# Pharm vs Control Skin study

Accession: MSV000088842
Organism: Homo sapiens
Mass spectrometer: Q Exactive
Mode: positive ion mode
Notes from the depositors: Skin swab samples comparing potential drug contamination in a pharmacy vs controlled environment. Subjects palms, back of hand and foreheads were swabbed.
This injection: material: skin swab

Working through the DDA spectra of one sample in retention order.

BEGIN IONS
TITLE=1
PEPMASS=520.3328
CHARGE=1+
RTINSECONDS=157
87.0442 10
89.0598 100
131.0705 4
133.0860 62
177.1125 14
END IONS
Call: Main product ions: 177.1125 C8H17O4+, 133.0860 C6H13O3+, 131.0705 C6H11O3+, 89.0598 C4H9O2+, 87.0442 C4H7O2+. C22H46O12, seen as [M+NH4]+. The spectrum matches undecaethylene glycol, OCCOCCOCCOCCOCCOCCOCCOCCOCCOCCOCCO (MSI level 2). Compound class: Organic oxygen compounds > Organooxygen compounds.

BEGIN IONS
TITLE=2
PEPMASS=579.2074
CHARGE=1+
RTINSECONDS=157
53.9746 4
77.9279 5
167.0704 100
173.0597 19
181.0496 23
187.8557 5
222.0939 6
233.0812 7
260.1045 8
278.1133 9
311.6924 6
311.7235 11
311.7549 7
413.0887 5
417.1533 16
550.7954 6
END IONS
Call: The ion is C28H35O13+.

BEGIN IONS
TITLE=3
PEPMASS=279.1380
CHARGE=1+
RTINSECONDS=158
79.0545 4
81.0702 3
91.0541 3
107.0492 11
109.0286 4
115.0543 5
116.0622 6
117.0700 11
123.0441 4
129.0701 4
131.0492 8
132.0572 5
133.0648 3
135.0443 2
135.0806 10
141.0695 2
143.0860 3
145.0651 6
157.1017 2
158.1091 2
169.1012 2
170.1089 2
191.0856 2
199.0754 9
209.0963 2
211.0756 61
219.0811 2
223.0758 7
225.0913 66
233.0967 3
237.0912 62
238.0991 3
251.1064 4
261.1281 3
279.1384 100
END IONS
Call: The ion is C19H19O2+.
